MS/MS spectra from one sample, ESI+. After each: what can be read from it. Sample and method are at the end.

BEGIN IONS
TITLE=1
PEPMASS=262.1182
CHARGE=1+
69.0705 37 C5H9+
86.0969 57 C5H12N+
148.0504 9 C7H6N3O+
149.0344 40 C7H5N2O2+
173.1072 32 C11H13N2+
199.0864 18 C12H11N2O+
202.0609 70 C10H8N3O2+
216.1129 26 C12H14N3O+
217.0969 266 C12H13N2O2+
220.0714 169 C10H10N3O3+
234.1234 148 C12H16N3O2+
262.1182 999 C13H16N3O3+ precursor
END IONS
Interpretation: Putatively Imazapyr (C13H15N3O3, [M+H]+): CC(C)C1(C)N=C(c2ncccc2C(=O)O)NC1=O. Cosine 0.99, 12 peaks. tR 198 s.

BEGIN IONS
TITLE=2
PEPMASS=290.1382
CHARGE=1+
82.0656 29 C5H8N+
105.0337 87 C7H5O+ benzoyl
150.0913 76 C9H12NO+
168.1017 964 C9H14NO2+ (*C1CC2CCC(C1C(=O)O)N2C)
169.0859 71
272.1273 43
284.8653 49
290.1383 999 C16H20NO4+ precursor
END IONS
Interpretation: [M+H]+ of Benzoylecgonine (C16H19NO4); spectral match. CN1C2CCC1C(C(=O)O)C(OC(=O)c1ccccc1)C2. Belongs to Benzene and substituted derivatives. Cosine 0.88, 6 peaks. tR 201 s.

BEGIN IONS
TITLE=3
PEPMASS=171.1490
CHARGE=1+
55.0550 63 C4H7+
69.0705 61 C5H9+
71.0498 20
72.0450 306 C3H6NO+
79.0548 18
81.0704 23
83.0496 26 C5H7O+
83.0860 143 C6H11+
88.9083 28
89.0714 574 C3H9N2O+
93.0703 50 C7H9+
95.0496 24
97.0651 46 C6H9O+
107.0858 58 C8H11+
109.1014 22
111.0443 67
111.0807 78 C7H11O+
113.9637 27
125.0598 23
125.0961 83 C8H13O+
128.9509 39
129.9344 31
129.9505 36
130.9662 18
131.9742 18
135.0803 34
135.1168 22
146.9612 67
146.9814 23
147.9448 156
147.9645 37
148.9767 47
153.0544 19
153.0909 57
165.9552 18
171.1490 999 C9H19N2O+ precursor
END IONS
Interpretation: Likely formula C9H18N2O ([M+H]+, ion C9H19N2O+). Confidence 0.96. tR 191 s.

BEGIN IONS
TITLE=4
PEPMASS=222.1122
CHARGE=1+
58.0659 268 C3H8N+
59.0737 24
91.0547 65 C7H7+
116.0530 12
118.0415 11
119.0493 296 C8H7O+
135.0441 65 C8H7O2+
153.9800 29
154.9880 17
163.0388 137 C9H7O3+
163.0752 64 C10H11O2+
175.9615 20
178.1225 365 C11H16NO+
198.9776 41
222.1122 999 C12H16NO3+ precursor
END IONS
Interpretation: Composition C12H16NO3+; not identified further. Confidence 1.00. tR 190 s.
Chance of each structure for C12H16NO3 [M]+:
  C[N+](C)(C)CC(=O)c1ccc(C(=O)O)cc1 (in silico) 0.09
  C[N+](C)(C)C(C(=O)O)C(=O)c1ccccc1 (in silico) 0.07
  other 0.84

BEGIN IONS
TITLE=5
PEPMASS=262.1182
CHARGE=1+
69.0706 36 C5H9+
86.0969 52 C5H12N+
149.0345 41 C7H5N2O2+
173.1073 34 C11H13N2+
199.0862 16 C12H11N2O+
202.0609 73 C10H8N3O2+
216.1127 35 C12H14N3O+
217.0970 297 C12H13N2O2+
220.0714 163 C10H10N3O3+
233.8992 16
234.1235 128 C12H16N3O2+
262.1183 999 C13H16N3O3+ precursor
END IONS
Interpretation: Level 2: Imazapyr | C13H15N3O3 | [M+H]+ | CC(C)C1(C)N=C(c2ncccc2C(=O)O)NC1=O. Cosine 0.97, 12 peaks. tR 192 s.

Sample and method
Acquired on: QExactive+
Run type: blank
Study: DOM LCMS Interlab Ring Trial - Lab 9
